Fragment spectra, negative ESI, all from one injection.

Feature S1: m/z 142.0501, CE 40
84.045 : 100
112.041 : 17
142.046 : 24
Likely formula C6H9NO3 ([M-H]-, ion C6H8NO3-). RT 196 s.
Chance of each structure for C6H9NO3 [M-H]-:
0.23 Acetyl-homoserine lactone, CC(=O)NC1CCOC1=O
0.05 N-(2-hydroxyacetyl)-2-methylprop-2-enamide, C=C(C)C(=O)NC(=O)CO
0.03 N-[(3S)-3-methyl-2-oxooxolan-3-yl]formamide, CC1(NC=O)CCOC1=O
0.69 other
Annotated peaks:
m/z 112.041 C5H6NO2- (loss of CH2O)
m/z 84.045 C4H6NO- (loss of C2H2O2)

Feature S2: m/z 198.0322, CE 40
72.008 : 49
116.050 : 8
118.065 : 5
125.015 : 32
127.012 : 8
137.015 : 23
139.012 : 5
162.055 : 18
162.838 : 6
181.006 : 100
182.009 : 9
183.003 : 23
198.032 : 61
Composition C9H9ClNO2-; not identified further. Class: Carboxylic acids and derivatives. RT 197 s.
Annotated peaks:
m/z 198.032 C9H9ClNO2- (precursor)
m/z 181.006 C9H6ClO2- (loss of NH3)
m/z 162.055 C9H8NO2- (loss of HCl)
m/z 137.015 C8H6Cl- (loss of CH3NO2)
m/z 125.015 C7H6Cl- (loss of C2H3NO2)
m/z 118.065 C8H8N- (loss of CHClO2)
m/z 116.050 C8H6N- (loss of CH3ClO2)
m/z 72.008 C2H2NO2-

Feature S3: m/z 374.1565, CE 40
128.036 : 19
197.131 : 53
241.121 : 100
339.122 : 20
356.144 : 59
Composition C15H24N3O8-; not identified further. Class: Polypeptides. RT 203 s.
Annotated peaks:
m/z 356.144 C15H22N3O7- (loss of H2O)
m/z 241.121 C14H15N3O-•

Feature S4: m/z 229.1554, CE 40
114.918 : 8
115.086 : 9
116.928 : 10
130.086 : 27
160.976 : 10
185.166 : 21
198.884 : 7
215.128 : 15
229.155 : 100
Likely formula C11H22N2O3 ([M-H]-, ion C11H21N2O3-). Class: Carboxylic acids and derivatives. RT 205 s.
Chance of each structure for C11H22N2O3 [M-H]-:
0.30 Valylleucine, CC(C)CC(NC(=O)C(N)C(C)C)C(=O)O
0.06 ValylIsoleucine, CCC(C)C(NC(=O)C(N)C(C)C)C(=O)O
0.04 2-(5-aminopentanoylamino)-3-methylpentanoic acid, CCC(C)C(NC(=O)CCCCN)C(=O)O (in silico)
0.03 2-(5-aminopentanoylamino)-4-methylpentanoic acid, CC(C)CC(NC(=O)CCCCN)C(=O)O
0.57 other
Annotated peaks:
m/z 229.155 C11H21N2O3- (precursor)
m/z 185.166 C10H21N2O- (loss of CO2)
m/z 130.086 C6H12NO2- (loss of C5H9NO)
m/z 115.086 C5H11N2O-

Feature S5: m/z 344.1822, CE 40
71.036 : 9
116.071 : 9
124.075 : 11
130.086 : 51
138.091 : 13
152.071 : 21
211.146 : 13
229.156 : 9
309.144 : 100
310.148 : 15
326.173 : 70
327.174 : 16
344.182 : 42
Likely formula C15H27N3O6 ([M-H]-, ion C15H26N3O6-). Class: Polypeptides. RT 244 s.
Chance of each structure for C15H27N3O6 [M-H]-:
0.08 Asp-Leu-Val, CC(C)CC(NC(=O)C(N)CC(=O)O)C(=O)NC(C(=O)O)C(C)C
0.07 Asp-Val-Ile, CCC(C)C(NC(=O)C(NC(=O)C(N)CC(=O)O)C(C)C)C(=O)O
0.06 Asp-Val-Leu, CC(C)CC(NC(=O)C(NC(=O)C(N)CC(=O)O)C(C)C)C(=O)O
0.04 Asp-Ile-Val, CCC(C)C(NC(=O)C(N)CC(=O)O)C(=O)NC(C(=O)O)C(C)C
0.75 other
Annotated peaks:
m/z 344.182 C15H26N3O6- (precursor)
m/z 309.144 C15H21N2O5- (loss of H2O + NH3)
m/z 152.071 C8H10NO2-
m/z 138.091 C8H12NO-
m/z 130.086 C6H12NO2-
m/z 124.075 C7H10NO-
m/z 116.071 C5H10NO2-

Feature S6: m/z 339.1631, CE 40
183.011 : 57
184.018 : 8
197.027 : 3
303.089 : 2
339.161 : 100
Likely formula C18H28O4S ([M-H]-, ion C18H27O4S-). Class: Benzene and substituted derivatives. RT 360 s.
Annotated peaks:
m/z 339.161 C18H27O4S- (precursor)
m/z 197.027 C9H9O3S-
m/z 183.011 C8H7O3S-

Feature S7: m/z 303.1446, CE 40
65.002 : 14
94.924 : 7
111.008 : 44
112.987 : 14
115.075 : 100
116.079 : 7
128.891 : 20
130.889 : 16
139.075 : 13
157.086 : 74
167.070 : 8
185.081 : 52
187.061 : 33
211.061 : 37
Likely formula C14H24O7 ([M-H]-, ion C14H23O7-). RT 361 s.
Chance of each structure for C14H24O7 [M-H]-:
0.38 1,3-Dibutyl citrate, CCCCOC(=O)CC(O)(CC(=O)OCCCC)C(=O)O
0.16 CC(C)COC(=O)CC(O)(CC(=O)OCC(C)C)C(=O)O
0.08 5-butoxy-3-butoxycarbonyl-3-hydroxy-5-oxopentanoic acid, CCCCOC(=O)CC(O)(CC(=O)O)C(=O)OCCCC
0.04 CC(C)(C)OC(=O)CC(O)(CC(=O)OC(C)(C)C)C(=O)O
0.04 CCC(C)OC(=O)CC(O)(CC(=O)OC(C)CC)C(=O)O
0.30 other
Annotated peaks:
m/z 187.061 C8H11O5-
m/z 185.081 C9H13O4-
m/z 167.070 C9H11O3-
m/z 157.086 C8H13O3-
m/z 139.075 C8H11O2-
m/z 115.075 C6H11O2-
m/z 112.987 C4HO4-
m/z 111.008 C5H3O3-
m/z 65.002 C4HO-

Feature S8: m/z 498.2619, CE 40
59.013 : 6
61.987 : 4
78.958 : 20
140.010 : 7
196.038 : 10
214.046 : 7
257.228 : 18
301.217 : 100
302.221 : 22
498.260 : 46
Lipid: LPE 20:5 (C25H42NO7P, [M-H]-). RT 370 s.
Annotated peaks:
m/z 498.260 C25H41NO7P- (precursor)
m/z 140.010 C2H7NO4P-
m/z 78.958 O3P-
m/z 59.013 C2H3O2-

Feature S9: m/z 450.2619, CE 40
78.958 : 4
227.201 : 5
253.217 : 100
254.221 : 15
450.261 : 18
Level 3: LPE 16:1 | C21H42NO7P | [M-H]-. RT 371 s.
Annotated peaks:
m/z 450.261 C21H41NO7P- (precursor)
m/z 78.958 O3P-

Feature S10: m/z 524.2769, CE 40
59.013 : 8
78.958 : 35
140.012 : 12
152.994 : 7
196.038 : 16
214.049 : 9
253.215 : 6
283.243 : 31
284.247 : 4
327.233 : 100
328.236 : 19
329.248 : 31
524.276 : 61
Lipid: LPE 22:6 (C27H44NO7P, [M-H]-). RT 372 s.
Annotated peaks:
m/z 524.276 C27H43NO7P- (precursor)
m/z 253.215 C16H29O2-
m/z 214.049 C12H8NO3-
m/z 152.994 C3H6O5P-
m/z 140.012 C2H7NO4P-
m/z 78.958 O3P-
m/z 59.013 C2H3O2-

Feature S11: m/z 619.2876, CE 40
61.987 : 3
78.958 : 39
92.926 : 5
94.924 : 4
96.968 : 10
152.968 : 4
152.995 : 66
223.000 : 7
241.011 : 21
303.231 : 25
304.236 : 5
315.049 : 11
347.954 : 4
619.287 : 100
[M-H]- of LPI 20:4, C29H49O12P (rule-based lipid annotation). Double-bond position and branching are not determined. RT 373 s.
Annotated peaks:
m/z 619.287 C29H48O12P- (precursor)
m/z 315.049 C16H11O7-
m/z 303.231 C20H31O2-
m/z 241.011 C6H10O8P-
m/z 223.000 C6H8O7P-
m/z 152.995 C3H6O5P-
m/z 78.958 O3P-

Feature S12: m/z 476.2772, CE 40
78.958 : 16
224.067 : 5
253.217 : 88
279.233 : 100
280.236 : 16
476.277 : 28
Level 3: LPE 18:2 | C23H44NO7P | [M-H]-. RT 374 s.
Annotated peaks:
m/z 476.277 C23H43NO7P- (precursor)
m/z 78.958 O3P-

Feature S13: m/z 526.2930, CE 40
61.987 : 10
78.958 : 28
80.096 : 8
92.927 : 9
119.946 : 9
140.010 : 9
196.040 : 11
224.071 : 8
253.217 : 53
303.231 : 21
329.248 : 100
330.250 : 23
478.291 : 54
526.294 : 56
Level 3: LPE 22:5 | C27H46NO7P | [M-H]-. RT 376 s.
Annotated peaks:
m/z 526.294 C27H45NO7P- (precursor)
m/z 303.231 C20H31O2-
m/z 224.071 C14H10NO2-
m/z 140.010 C2H7NO4P-
m/z 78.958 O3P-

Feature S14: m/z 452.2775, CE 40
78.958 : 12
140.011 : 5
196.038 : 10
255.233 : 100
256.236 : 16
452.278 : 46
Level 3: LPE 16:0 | C21H44NO7P | [M-H]-. RT 378 s.
Annotated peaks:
m/z 452.278 C21H43NO7P- (precursor)
m/z 196.038 C5H11NO5P-
m/z 140.011 C2H7NO4P-
m/z 78.958 O3P-

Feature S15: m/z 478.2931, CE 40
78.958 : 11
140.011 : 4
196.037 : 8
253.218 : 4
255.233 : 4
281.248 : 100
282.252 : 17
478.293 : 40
Level 3: LPE 18:1 | C23H46NO7P | [M-H]-. Possibly an in-source product of S13. RT 379 s.
Annotated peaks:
m/z 478.293 C23H45NO7P- (precursor)
m/z 196.037 C5H11NO5P-
m/z 140.011 C2H7NO4P-
m/z 78.958 O3P-

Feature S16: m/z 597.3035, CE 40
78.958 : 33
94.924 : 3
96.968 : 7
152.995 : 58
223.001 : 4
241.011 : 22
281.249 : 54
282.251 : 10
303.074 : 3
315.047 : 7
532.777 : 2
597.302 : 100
[M-H]- of LPI 18:1, C27H51O12P (rule-based lipid annotation). The chain is known only by its carbons and double bonds. RT 380 s.
Annotated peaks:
m/z 597.302 C27H50O12P- (precursor)
m/z 315.047 C9H16O10P-
m/z 223.001 C6H8O7P-
m/z 152.995 C3H6O5P-
m/z 96.968 H2O4P-
m/z 78.958 O3P-

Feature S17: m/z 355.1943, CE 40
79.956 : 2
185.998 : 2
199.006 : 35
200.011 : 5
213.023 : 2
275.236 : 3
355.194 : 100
Likely formula C19H32O4S ([M-H]-, ion C19H31O4S-). RT 380 s.
Annotated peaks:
m/z 355.194 C19H31O4S- (precursor)
m/z 275.236 C19H31O- (loss of SO3)
m/z 199.006 C8H7O4S-

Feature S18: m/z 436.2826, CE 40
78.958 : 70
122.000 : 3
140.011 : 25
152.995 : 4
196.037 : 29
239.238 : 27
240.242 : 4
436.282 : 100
Composition C21H43NO6P-; not identified further. Class: Glycerophospholipids. RT 380 s.
Annotated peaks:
m/z 436.282 C21H43NO6P- (precursor)
m/z 196.037 C5H11NO5P-
m/z 152.995 C3H6O5P-
m/z 140.011 C2H7NO4P-
m/z 122.000 C2H5NO3P-
m/z 78.958 O3P-

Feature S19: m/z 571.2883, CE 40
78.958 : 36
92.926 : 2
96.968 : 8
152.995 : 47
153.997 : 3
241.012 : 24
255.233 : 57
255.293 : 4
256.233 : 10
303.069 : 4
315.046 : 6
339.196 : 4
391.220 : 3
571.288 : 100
Lipid LPI 16:0 (C25H49O12P, [M-H]-), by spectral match. RT 381 s.
Annotated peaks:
m/z 571.288 C25H48O12P- (precursor)
m/z 315.046 C9H16O10P-
m/z 152.995 C3H6O5P-
m/z 96.968 H2O4P-
m/z 78.958 O3P-

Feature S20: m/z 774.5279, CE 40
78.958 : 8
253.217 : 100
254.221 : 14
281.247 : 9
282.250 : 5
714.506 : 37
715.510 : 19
Fragments are those of a phosphatidylcholine. Mass fits PC 16:1_16:1, C40H76NO8P, as [M+HCOO]-. Double-bond positions are not determined. RT 382 s.
Annotated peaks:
m/z 281.247 C18H33O2-
m/z 78.958 O3P-

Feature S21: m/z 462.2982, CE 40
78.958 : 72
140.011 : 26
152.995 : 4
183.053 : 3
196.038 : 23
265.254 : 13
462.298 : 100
Likely formula C23H46NO6P ([M-H]-, ion C23H45NO6P-). RT 382 s.
Annotated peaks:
m/z 462.298 C23H45NO6P- (precursor)
m/z 196.038 C5H11NO5P-
m/z 152.995 C3H6O5P-
m/z 140.011 C2H7NO4P-
m/z 78.958 O3P-

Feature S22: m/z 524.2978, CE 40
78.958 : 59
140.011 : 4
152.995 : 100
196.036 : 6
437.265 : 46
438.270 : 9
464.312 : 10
Composition C24H47NO9P-; not identified further. Class: Glycerophospholipids. RT 389 s.
Annotated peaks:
m/z 437.265 C21H42O7P- (loss of C3H5NO2)
m/z 196.036 C5H11NO5P-
m/z 152.995 C3H6O5P-
m/z 140.011 C2H7NO4P-
m/z 78.958 O3P-

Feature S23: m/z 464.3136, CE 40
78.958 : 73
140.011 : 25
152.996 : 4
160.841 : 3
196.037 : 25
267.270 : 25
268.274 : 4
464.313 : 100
Composition C23H47NO6P-; not identified further. Class: Glycerophospholipids. RT 389 s.
Annotated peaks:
m/z 464.313 C23H47NO6P- (precursor)
m/z 196.037 C5H11NO5P-
m/z 152.996 C3H6O5P-
m/z 140.011 C2H7NO4P-
m/z 78.958 O3P-

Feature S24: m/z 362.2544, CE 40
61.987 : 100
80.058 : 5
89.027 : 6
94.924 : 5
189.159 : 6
Composition C18H36NO6-; not identified further. RT 390 s.

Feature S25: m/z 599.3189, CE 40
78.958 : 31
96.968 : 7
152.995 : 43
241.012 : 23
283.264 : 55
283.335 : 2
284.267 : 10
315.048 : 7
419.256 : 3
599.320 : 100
LPI 18:0, C27H53O12P, [M-H]- (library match). Class: lysophosphatidylinositol. RT 393 s.
Annotated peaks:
m/z 599.320 C27H52O12P- (precursor)
m/z 152.995 C3H6O5P-
m/z 96.968 H2O4P-
m/z 78.958 O3P-

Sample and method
Organism or sample type: Homo sapiens
Instrument: Thermo Q Exactive HF-X Orbitrap
Material: gastric cancer cells
Strain: SNU-668 Erastin-resistant
Genotype: ESRP1 knockdown (shRNA)
Method: negative ion mode
This injection: chromatography: Reversed phase; ACQUITY UPLC HSS T3 (100 x 2.1 mm, 1.8 µm)
Title: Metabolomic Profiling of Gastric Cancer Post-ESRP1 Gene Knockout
